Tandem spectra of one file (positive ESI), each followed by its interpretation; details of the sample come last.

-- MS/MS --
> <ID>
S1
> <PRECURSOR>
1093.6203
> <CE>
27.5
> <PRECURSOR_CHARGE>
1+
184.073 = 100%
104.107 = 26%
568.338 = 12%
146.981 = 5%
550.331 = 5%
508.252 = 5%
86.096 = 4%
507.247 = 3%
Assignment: Not annotated. RT = 5.2 min

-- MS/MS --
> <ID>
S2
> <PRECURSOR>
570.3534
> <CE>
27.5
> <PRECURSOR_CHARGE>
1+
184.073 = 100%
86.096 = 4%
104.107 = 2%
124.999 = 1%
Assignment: The ion is C30H53NO7P+. Class: Glycerophospholipids. Estimated probability 0.99. RT = 5.4 min

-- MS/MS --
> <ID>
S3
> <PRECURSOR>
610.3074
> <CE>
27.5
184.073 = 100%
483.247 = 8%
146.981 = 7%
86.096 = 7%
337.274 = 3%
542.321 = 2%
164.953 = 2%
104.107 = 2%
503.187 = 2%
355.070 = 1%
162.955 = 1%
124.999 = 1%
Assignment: No confident match or formula. RT = 5.4 min

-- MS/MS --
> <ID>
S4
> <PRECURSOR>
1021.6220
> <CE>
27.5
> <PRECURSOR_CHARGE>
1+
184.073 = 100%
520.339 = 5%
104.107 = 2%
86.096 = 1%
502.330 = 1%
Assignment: No confident match or formula. RT = 5.4 min

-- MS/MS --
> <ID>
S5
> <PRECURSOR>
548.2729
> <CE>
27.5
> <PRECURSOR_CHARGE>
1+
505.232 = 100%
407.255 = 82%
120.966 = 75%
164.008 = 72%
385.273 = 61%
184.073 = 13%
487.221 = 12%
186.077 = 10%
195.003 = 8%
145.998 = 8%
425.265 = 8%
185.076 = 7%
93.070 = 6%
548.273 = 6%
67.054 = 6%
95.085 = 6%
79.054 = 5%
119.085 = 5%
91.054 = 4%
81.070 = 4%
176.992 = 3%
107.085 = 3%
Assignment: The ion is C27H44NNaO7P+. Class: Glycerophospholipids. Estimated probability 0.99. RT = 5.3 min.
Peak formulas, by exact mass: 548.273 precursor; 505.232 C25H39NaO7P+ loss of C2H5N; 487.221 C25H37NaO6P+ loss of C2H7NO; 407.255 C25H36NaO3+ loss of C2H8NO4P; 385.273 C25H37O3+ loss of C2H7NNaO4P; 195.003 C3H9NaO6P+; 164.008 C2H8NNaO4P+; 145.998 C2H6NNaO3P+; 119.085 C9H11+; 95.085 C7H11+; 93.070 C7H9+; 91.054 C7H7+; 81.070 C6H9+; 79.054 C6H7+; 67.054 C5H7+

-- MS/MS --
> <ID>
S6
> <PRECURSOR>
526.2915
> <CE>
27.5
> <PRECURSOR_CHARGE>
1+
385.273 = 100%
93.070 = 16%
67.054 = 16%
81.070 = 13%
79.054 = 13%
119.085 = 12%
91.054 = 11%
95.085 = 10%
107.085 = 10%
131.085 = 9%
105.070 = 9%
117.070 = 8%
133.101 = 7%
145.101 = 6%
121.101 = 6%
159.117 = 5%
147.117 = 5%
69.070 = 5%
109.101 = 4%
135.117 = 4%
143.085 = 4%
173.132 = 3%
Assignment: Fragments are those of a lysophosphatidylethanolamine. Mass fits LPE 22:6, C27H44NO7P, as [M+H]+. RT = 5.3 min.
Peak formulas, by exact mass: 385.273 C25H37O3+ loss of C2H8NO4P; 159.117 C12H15+; 147.117 C11H15+; 145.101 C11H13+; 133.101 C10H13+; 131.085 C10H11+; 121.101 C9H13+; 119.085 C9H11+; 117.070 C9H9+; 109.101 C8H13+; 107.085 C8H11+; 105.070 C8H9+; 95.085 C7H11+; 93.070 C7H9+; 91.054 C7H7+; 81.070 C6H9+; 79.054 C6H7+; 69.070 C5H9+; 67.054 C5H7+

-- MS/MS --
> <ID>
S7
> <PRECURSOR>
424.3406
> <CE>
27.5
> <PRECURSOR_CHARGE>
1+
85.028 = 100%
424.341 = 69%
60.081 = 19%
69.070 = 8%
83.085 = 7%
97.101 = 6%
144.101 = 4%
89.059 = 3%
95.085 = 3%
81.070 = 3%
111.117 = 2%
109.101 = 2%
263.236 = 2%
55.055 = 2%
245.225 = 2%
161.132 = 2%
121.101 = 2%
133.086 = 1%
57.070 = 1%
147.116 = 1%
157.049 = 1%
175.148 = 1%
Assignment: The ion is C25H46NO4+. Class: Fatty Acyls. Estimated probability 1.00. RT = 5.4 min.
Peak formulas, by exact mass: 424.341 precursor; 144.101 C7H14NO2+; 97.101 C7H13+; 85.028 C4H5O2+; 83.085 C6H11+; 69.070 C5H9+; 60.081 C3H10N+

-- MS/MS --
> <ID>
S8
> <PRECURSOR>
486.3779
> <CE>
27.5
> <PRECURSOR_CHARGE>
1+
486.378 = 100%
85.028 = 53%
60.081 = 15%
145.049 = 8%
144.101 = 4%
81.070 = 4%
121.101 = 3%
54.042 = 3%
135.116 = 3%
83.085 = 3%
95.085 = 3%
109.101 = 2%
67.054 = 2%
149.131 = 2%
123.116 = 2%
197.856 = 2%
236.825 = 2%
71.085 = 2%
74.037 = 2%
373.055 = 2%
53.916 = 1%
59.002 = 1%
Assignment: Lipid: CAR 20:1;O2 (C27H51NO6, [M+H]+). Only the carbons, unsaturation and extra oxygens of the chain are known. RT = 5.3 min.
Peak formulas, by exact mass: 486.378 precursor; 145.049 C6H9O4+; 144.101 C7H14NO2+; 135.116 C10H15+; 123.116 C9H15+; 121.101 C9H13+; 109.101 C8H13+; 95.085 C7H11+; 85.028 C4H5O2+; 83.085 C6H11+; 81.070 C6H9+; 67.054 C5H7+; 60.081 C3H10N+

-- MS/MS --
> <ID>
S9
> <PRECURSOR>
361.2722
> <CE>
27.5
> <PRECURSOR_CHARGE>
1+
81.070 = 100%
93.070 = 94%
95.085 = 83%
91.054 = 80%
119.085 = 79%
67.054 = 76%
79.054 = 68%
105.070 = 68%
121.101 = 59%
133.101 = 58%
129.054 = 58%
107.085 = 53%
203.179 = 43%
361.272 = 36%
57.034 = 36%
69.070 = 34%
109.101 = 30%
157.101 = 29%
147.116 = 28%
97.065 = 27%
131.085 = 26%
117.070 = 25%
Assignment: The ion is C23H37O3+. Estimated probability 1.00. RT = 5.4 min.
Peak formulas, by exact mass: 361.272 precursor; 203.179 C15H23+ loss of C8H14O3; 157.101 C12H13+; 147.116 C11H15+; 133.101 C10H13+; 131.085 C10H11+; 129.054 C6H9O3+; 121.101 C9H13+; 119.085 C9H11+; 117.070 C9H9+; 109.101 C8H13+; 107.085 C8H11+; 105.070 C8H9+; 97.065 C6H9O+; 95.085 C7H11+; 93.070 C7H9+; 91.054 C7H7+; 81.070 C6H9+; 79.054 C6H7+; 69.070 C5H9+; 67.054 C5H7+; 57.034 C3H5O+

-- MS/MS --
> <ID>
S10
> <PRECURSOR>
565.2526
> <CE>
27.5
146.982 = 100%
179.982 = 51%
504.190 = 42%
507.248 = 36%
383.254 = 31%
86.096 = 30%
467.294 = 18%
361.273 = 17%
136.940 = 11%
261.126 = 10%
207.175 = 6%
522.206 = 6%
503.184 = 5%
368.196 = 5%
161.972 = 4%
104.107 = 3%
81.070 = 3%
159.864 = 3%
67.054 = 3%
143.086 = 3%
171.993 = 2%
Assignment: Unassigned. RT = 5.2 min

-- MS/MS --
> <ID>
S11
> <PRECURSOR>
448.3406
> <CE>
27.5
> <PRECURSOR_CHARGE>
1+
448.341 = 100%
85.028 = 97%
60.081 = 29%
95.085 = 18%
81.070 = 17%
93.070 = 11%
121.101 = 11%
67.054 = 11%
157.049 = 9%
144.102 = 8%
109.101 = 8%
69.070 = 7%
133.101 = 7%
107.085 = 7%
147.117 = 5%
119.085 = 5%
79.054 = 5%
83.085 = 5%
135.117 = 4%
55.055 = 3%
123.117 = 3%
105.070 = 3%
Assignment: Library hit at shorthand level: CAR 20:4 | C27H45NO4 | [M+H]+. RT = 5.3 min.
Peak formulas, by exact mass: 448.341 precursor; 157.049 C7H9O4+; 147.117 C11H15+; 144.102 C7H14NO2+; 135.117 C10H15+; 133.101 C10H13+; 123.117 C9H15+; 121.101 C9H13+; 119.085 C9H11+; 109.101 C8H13+; 107.085 C8H11+; 105.070 C8H9+; 95.085 C7H11+; 93.070 C7H9+; 85.028 C4H5O2+; 83.085 C6H11+; 81.070 C6H9+; 79.054 C6H7+; 69.070 C5H9+; 67.054 C5H7+; 60.081 C3H10N+; 55.055 C4H7+

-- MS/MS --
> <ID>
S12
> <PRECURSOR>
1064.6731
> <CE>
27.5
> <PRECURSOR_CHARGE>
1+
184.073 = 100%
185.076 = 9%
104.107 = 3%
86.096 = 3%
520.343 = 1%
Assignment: No annotation. RT = 5.3 min

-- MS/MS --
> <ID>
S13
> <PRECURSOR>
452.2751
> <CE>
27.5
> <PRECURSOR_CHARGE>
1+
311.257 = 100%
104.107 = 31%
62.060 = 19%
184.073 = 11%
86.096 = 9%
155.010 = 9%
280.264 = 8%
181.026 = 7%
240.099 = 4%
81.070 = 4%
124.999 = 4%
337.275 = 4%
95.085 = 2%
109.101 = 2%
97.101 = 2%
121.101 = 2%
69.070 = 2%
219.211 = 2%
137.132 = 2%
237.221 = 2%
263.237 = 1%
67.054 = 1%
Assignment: The ion is C21H43NO7P+. Class: Glycerophospholipids. Estimated probability 1.00. RT = 5.4 min.
Peak formulas, by exact mass: 311.257 C19H35O3+ loss of C2H8NO4P; 280.264 C18H34NO+ loss of C3H9O6P; 240.099 C8H19NO5P+; 181.026 C5H10O5P+; 155.010 C3H8O5P+; 104.107 C5H14NO+; 86.096 C5H12N+; 62.060 C2H8NO+

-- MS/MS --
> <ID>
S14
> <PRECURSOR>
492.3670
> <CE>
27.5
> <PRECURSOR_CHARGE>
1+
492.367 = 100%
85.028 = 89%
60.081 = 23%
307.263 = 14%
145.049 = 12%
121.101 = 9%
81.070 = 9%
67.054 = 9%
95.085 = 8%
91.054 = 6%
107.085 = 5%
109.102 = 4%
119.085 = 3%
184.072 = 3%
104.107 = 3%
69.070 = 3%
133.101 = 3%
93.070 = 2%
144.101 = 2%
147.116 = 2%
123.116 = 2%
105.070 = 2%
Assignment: Fragments are those of a acylcarnitine. Mass fits CAR 22:4;O, C29H49NO5, as [M+H]+. Only the carbons, unsaturation and extra oxygens of the chain are known. RT = 5.4 min.
Peak formulas, by exact mass: 492.367 precursor; 307.263 C20H35O2+ loss of C9H15NO3; 145.049 C6H9O4+; 121.101 C9H13+; 109.102 C8H13+; 107.085 C8H11+; 95.085 C7H11+; 91.054 C7H7+; 85.028 C4H5O2+; 81.070 C6H9+; 67.054 C5H7+; 60.081 C3H10N+

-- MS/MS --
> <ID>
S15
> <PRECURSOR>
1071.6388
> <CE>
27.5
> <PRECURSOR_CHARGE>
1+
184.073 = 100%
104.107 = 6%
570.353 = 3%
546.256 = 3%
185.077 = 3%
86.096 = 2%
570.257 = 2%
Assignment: No annotation. RT = 5.4 min

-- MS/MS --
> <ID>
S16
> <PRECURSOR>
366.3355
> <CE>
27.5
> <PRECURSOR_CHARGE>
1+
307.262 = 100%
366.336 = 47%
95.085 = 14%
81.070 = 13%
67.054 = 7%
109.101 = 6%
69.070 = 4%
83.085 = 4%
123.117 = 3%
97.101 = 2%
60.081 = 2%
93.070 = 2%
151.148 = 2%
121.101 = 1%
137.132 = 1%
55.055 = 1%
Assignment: The ion is C23H44NO2+. Estimated probability 1.00. RT = 5.4 min.
Peak formulas, by exact mass: 366.336 precursor; 307.262 C20H35O2+ loss of C3H9N; 109.101 C8H13+; 95.085 C7H11+; 81.070 C6H9+; 69.070 C5H9+; 67.054 C5H7+

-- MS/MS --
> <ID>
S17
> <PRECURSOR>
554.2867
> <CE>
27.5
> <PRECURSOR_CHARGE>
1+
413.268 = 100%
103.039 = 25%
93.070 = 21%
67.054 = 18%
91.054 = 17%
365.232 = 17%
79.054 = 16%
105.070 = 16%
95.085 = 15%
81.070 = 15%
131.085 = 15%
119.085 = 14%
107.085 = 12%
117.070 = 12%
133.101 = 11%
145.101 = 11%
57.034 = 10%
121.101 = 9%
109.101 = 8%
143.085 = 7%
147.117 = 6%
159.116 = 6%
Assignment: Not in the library, but it fragments like LPE 22:6 offset by +27.9949 = +CO. Ion C28H45NO8P+, neutral C28H44NO8P. The formula is firmer than the structure. RT = 5.4 min.
Peak formulas, by exact mass: 413.268 C26H37O4+ loss of C2H8NO4P; 159.116 C12H15+; 147.117 C11H15+; 145.101 C11H13+; 143.085 C11H11+; 133.101 C10H13+; 131.085 C10H11+; 121.101 C9H13+; 119.085 C9H11+; 117.070 C9H9+; 109.101 C8H13+; 107.085 C8H11+; 105.070 C8H9+; 95.085 C7H11+; 93.070 C7H9+; 91.054 C7H7+

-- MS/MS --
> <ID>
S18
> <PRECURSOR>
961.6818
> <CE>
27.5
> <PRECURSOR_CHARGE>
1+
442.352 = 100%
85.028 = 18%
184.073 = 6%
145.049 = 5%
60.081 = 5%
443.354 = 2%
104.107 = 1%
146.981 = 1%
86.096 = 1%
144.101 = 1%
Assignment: Unknown. RT = 5.4 min

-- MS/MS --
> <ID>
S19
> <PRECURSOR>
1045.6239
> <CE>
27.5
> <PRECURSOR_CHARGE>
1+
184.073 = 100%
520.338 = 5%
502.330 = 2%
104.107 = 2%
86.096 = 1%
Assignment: Unknown. RT = 5.3 min

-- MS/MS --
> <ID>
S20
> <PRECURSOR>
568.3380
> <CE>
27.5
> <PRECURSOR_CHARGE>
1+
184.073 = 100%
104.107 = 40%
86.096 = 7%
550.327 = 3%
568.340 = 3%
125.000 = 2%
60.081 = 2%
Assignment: Level 3: LPC 22:6 | C30H50NO7P | [M+H]+. RT = 5.2 min.
Peak formulas, by exact mass: 568.340 precursor; 104.107 C5H14NO+; 86.096 C5H12N+

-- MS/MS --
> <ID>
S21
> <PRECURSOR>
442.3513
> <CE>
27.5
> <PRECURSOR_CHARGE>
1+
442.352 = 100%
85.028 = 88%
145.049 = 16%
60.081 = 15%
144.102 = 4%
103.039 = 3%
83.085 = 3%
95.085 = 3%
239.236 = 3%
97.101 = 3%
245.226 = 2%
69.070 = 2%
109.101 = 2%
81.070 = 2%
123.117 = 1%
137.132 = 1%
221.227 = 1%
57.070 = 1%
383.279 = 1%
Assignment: [M+H]+ of CAR 18:1;O, C25H47NO5 (rule-based lipid annotation). Possibly an in-source product of S18. RT = 5.3 min.
Peak formulas, by exact mass: 442.352 precursor; 145.049 C6H9O4+; 144.102 C7H14NO2+; 85.028 C4H5O2+; 60.081 C3H10N+

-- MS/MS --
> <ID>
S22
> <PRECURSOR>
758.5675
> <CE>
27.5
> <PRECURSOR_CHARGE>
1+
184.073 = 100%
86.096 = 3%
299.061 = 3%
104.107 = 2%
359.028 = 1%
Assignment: Lipid: PC 34:2 (C42H80NO8P, [M+H]+). RT = 5.5 min

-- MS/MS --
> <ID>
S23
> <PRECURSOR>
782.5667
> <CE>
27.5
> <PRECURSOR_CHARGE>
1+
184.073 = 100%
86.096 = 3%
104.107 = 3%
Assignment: Likely formula C44H80NO8P ([M+H]+, ion C44H81NO8P+). Estimated probability 0.91. RT = 5.5 min

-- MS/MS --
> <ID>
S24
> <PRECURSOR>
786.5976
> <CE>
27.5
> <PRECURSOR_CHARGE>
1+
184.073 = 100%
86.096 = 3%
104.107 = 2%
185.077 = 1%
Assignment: The ion is C44H85NO8P+. Class: Glycerophospholipids. Estimated probability 1.00. RT = 5.5 min

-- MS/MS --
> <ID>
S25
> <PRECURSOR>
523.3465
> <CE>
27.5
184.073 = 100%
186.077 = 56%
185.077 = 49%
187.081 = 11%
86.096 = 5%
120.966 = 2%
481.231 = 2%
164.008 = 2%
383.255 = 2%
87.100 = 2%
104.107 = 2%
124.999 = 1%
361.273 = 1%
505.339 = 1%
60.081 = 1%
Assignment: Unassigned. RT = 5.4 min

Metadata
Instrument: Thermo Q Exactive Orbitrap
Run type: pooled QC
Method: positive mode
Sample: material: Heart; genotype: WT; chromatography: Reversed phase; Imtakt Cadenza CD-C18 (150 x 2.1mm, 3um); treatment: High Fat Diet
Title: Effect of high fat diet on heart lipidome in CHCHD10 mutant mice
